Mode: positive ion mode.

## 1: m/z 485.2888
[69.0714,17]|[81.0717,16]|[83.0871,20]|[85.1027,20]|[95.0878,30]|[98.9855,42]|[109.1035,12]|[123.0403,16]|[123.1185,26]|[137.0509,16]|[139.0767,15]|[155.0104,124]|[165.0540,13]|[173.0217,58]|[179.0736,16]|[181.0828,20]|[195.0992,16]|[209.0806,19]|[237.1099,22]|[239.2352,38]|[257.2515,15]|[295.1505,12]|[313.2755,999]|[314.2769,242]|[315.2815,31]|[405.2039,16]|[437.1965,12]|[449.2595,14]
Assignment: Lipid LPG 16:0 (C22H45O9P, [M+H]+), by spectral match. The spectrum gives chain length, not branching or attachment site. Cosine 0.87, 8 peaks. Elutes at 405 s.
Annotated peaks: 155.0104 C3H8O5P+; 173.0217 C3H10O6P+; 313.2755 C19H37O3+ (C3H9O6P lost)

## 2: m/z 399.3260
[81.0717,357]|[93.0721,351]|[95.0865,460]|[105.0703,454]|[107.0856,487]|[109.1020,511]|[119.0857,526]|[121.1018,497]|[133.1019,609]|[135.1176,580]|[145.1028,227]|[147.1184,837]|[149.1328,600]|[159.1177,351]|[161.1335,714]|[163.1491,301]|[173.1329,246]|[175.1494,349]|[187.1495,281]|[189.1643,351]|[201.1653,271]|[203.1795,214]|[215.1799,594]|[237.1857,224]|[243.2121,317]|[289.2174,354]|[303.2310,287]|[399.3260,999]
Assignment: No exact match. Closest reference: 5beta-Cholestane-3alpha,7alpha,26-triol, CC(CO)CCCC(C)C1CCC2C3C(O)CC4CC(O)CCC4(C)C3CCC12C ([M+H-2H2O]+ 385.3465), shifted by +13.9793 (+O -H2). 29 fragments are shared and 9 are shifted. Ion formula C27H43O2+. Reads as CH2 oxidized to a carbonyl. The formula is firmer than the structure. Elutes at 415 s.
Annotated peaks: 95.0865 C7H11+; 105.0703 C8H9+; 107.0856 C8H11+; 109.1020 C8H13+; 119.0857 C9H11+; 121.1018 C9H13+; 133.1019 C10H13+; 135.1176 C10H15+; 145.1028 C11H13+; 147.1184 C11H15+; 149.1328 C11H17+; 159.1177 C12H15+; 161.1335 C12H17+; 163.1491 C12H19+; 173.1329 C13H17+; 175.1494 C13H19+; 187.1495 C14H19+; 189.1643 C14H21+; 201.1653 C15H21+ (C12H22O2 lost); 203.1795 C15H23+ (C12H20O2 lost); 215.1799 C16H23+ (C11H20O2 lost); 237.1857 C15H25O2+ (C12H18 lost); 243.2121 C18H27+ (C9H16O2 lost); 289.2174 C19H29O2+ (C8H14 lost); 399.3260 C27H43O2+ (precursor)

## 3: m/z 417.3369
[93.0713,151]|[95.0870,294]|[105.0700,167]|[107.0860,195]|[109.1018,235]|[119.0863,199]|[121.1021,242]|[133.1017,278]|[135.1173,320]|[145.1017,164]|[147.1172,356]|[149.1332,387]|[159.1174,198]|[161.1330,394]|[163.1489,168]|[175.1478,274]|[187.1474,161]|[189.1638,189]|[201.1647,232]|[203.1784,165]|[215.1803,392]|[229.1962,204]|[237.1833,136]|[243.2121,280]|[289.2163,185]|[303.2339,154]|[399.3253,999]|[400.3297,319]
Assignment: Ion formula C27H45O3+; adduct and structure open. Elutes at 417 s.
Annotated peaks: 93.0713 C7H9+; 95.0870 C7H11+; 105.0700 C8H9+; 107.0860 C8H11+; 109.1018 C8H13+; 119.0863 C9H11+; 121.1021 C9H13+; 133.1017 C10H13+; 135.1173 C10H15+; 145.1017 C11H13+; 147.1172 C11H15+; 149.1332 C11H17+; 159.1174 C12H15+; 161.1330 C12H17+; 163.1489 C12H19+; 175.1478 C13H19+; 189.1638 C14H21+; 201.1647 C15H21+; 215.1803 C16H23+; 229.1962 C17H25+ (C10H20O3 lost); 243.2121 C18H27+ (C9H18O3 lost); 289.2163 C19H29O2+ (C8H16O lost); 303.2339 C20H31O2+ (C7H14O lost); 399.3253 C27H43O2+ (H2O lost)

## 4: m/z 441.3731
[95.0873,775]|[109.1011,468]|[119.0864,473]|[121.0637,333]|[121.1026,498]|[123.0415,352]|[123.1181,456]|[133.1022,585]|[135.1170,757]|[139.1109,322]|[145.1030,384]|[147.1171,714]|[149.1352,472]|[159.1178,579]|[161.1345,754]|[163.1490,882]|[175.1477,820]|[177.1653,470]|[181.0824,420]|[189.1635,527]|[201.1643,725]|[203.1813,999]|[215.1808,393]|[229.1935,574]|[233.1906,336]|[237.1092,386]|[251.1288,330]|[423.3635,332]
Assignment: C30H48O2, [M+H]+: Soyaspongenol C or an isomer (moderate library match). C1(C)(CO)C(O)CCC2(C)C1CCC1(C)C2CC=C2C3CC(C)(C)C=CC3(C)CCC21C. Elutes at 433 s.
Annotated peaks: 95.0873 C7H11+; 109.1011 C8H13+; 119.0864 C9H11+; 121.1026 C9H13+; 123.1181 C9H15+; 133.1022 C10H13+; 135.1170 C10H15+; 145.1030 C11H13+; 147.1171 C11H15+; 159.1178 C12H15+; 161.1345 C12H17+; 163.1490 C12H19+; 175.1477 C13H19+; 177.1653 C13H21+; 189.1635 C14H21+; 201.1643 C15H21+; 203.1813 C15H23+; 215.1808 C16H23+; 233.1906 C16H25O+; 423.3635 C30H47O+ (H2O lost)

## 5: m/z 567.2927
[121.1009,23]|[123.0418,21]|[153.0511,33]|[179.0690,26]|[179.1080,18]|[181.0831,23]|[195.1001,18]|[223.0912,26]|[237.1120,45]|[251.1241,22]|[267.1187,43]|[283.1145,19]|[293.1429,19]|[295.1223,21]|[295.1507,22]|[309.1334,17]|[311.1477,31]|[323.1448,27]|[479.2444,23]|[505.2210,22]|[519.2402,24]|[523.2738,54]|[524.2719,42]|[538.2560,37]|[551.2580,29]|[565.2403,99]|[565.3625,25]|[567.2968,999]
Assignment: No annotation. Elutes at 437 s.

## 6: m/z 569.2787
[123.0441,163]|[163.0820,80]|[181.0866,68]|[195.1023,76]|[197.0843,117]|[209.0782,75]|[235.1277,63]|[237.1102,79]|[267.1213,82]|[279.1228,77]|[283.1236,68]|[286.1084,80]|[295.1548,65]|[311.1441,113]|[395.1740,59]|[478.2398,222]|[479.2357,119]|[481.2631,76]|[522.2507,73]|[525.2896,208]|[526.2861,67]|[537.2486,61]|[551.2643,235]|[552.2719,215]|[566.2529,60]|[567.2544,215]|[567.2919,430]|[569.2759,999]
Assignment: Unknown. Elutes at 442 s.

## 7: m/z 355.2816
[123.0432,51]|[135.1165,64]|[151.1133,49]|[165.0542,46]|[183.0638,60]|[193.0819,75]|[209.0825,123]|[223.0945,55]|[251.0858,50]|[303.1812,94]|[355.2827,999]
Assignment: Unknown. Elutes at 454 s.

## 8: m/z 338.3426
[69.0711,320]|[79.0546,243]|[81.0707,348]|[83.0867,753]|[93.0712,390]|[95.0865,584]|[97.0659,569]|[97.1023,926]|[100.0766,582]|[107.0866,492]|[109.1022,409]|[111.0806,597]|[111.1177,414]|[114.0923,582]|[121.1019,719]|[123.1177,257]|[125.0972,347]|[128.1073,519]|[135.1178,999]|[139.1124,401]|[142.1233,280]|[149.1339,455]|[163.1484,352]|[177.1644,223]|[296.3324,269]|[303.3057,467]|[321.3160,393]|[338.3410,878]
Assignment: Ion formula C22H44NO+; adduct and structure open. Likely class: Fatty Acyls. Elutes at 546 s.
Annotated peaks: 69.0711 C5H9+; 79.0546 C6H7+; 81.0707 C6H9+; 83.0867 C6H11+; 93.0712 C7H9+; 95.0865 C7H11+; 97.0659 C6H9O+; 97.1023 C7H13+; 100.0766 C5H10NO+; 107.0866 C8H11+; 109.1022 C8H13+; 111.0806 C7H11O+; 111.1177 C8H15+; 114.0923 C6H12NO+; 121.1019 C9H13+; 123.1177 C9H15+; 125.0972 C8H13O+; 128.1073 C7H14NO+; 135.1178 C10H15+; 139.1124 C9H15O+ (C13H29N lost); 142.1233 C8H16NO+ (C14H28 lost); 149.1339 C11H17+ (C11H27NO lost); 163.1484 C12H19+ (C10H25NO lost); 177.1644 C13H21+ (C9H23NO lost); 296.3324 C20H42N+ (C2H2O lost); 303.3057 C22H39+ (H2O + NH3 lost); 321.3160 C22H41O+ (NH3 lost); 338.3410 C22H44NO+ (precursor)

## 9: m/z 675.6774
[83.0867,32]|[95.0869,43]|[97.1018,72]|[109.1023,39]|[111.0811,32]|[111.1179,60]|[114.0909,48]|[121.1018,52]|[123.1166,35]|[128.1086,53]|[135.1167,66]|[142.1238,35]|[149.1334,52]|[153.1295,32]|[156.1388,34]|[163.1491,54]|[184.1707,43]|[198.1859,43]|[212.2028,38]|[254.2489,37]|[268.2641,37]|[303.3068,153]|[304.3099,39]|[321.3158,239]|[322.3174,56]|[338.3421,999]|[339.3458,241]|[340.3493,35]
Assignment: Ion formula C44H87N2O2+; adduct and structure open. Likely class: Fatty Acyls. Elutes at 549 s.
Annotated peaks: 95.0869 C7H11+; 97.1018 C7H13+; 111.1179 C8H15+; 114.0909 C6H12NO+; 121.1018 C9H13+; 128.1086 C7H14NO+; 135.1167 C10H15+; 149.1334 C11H17+; 163.1491 C12H19+; 184.1707 C11H22NO+; 198.1859 C12H24NO+; 303.3068 C22H39+; 321.3158 C22H41O+; 338.3421 C22H44NO+

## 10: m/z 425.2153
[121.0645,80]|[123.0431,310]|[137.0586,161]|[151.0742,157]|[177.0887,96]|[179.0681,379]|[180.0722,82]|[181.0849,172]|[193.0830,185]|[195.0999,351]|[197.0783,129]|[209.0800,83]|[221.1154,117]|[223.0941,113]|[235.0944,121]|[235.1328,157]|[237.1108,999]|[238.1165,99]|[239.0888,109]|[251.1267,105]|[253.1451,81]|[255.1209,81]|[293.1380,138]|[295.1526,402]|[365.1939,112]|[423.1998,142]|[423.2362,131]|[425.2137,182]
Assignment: Ion C20H34NaO8+, likely [M+Na]+ of C20H34O8; structure open. Elutes at 613 s.
Annotated peaks: 137.0586 C6H10NaO2+; 151.0742 C7H12NaO2+; 177.0887 C9H14NaO2+; 179.0681 C8H12NaO3+; 181.0849 C8H14NaO3+; 195.0999 C9H16NaO3+; 197.0783 C8H14NaO4+; 209.0800 C9H14NaO4+; 221.1154 C11H18NaO3+; 223.0941 C10H16NaO4+; 235.0944 C11H16NaO4+ (C9H18O4 lost); 237.1108 C11H18NaO4+ (C9H16O4 lost); 239.0888 C10H16NaO5+ (C10H18O3 lost); 251.1267 C12H20NaO4+ (C8H14O4 lost); 253.1451 C14H21O4+ (C6H13NaO4 lost); 255.1209 C11H20NaO5+ (C9H14O3 lost); 293.1380 C14H22NaO5+ (C6H12O3 lost); 295.1526 C14H24NaO5+ (C6H10O3 lost); 365.1939 C18H30NaO6+ (C2H4O2 lost); 425.2137 C20H34NaO8+ (precursor)

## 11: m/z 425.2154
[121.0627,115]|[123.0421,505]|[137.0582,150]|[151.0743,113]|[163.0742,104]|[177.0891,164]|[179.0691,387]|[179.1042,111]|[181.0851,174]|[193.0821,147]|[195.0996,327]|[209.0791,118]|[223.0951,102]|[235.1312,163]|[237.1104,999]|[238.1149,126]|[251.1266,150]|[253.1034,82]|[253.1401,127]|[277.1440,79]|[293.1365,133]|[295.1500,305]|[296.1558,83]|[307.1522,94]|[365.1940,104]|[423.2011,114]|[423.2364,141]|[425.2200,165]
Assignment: Ion C20H34NaO8+, likely [M+Na]+ of C20H34O8; structure open. Elutes at 643 s.
Annotated peaks: 121.0627 C6H10NaO+; 137.0582 C6H10NaO2+; 151.0743 C7H12NaO2+; 163.0742 C8H12NaO2+; 177.0891 C9H14NaO2+; 179.0691 C8H12NaO3+; 179.1042 C9H16NaO2+; 181.0851 C8H14NaO3+; 195.0996 C9H16NaO3+; 209.0791 C9H14NaO4+; 223.0951 C10H16NaO4+; 235.1312 C12H20NaO3+ (C8H14O5 lost); 237.1104 C11H18NaO4+ (C9H16O4 lost); 251.1266 C12H20NaO4+ (C8H14O4 lost); 277.1440 C14H22NaO4+ (C6H12O4 lost); 293.1365 C14H22NaO5+ (C6H12O3 lost); 307.1522 C15H24NaO5+ (C5H10O3 lost); 365.1940 C18H30NaO6+ (C2H4O2 lost); 425.2200 C20H34NaO8+ (precursor)

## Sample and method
Species: Ceratotherium simum simum
Instrument: maXis
Study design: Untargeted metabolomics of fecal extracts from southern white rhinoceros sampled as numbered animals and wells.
Extract: methanol
Method: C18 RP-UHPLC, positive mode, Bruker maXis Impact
Material: feces
Dataset: SD Zoo - TheWilds - Maxis
Keywords: Rhino, fecal
Repository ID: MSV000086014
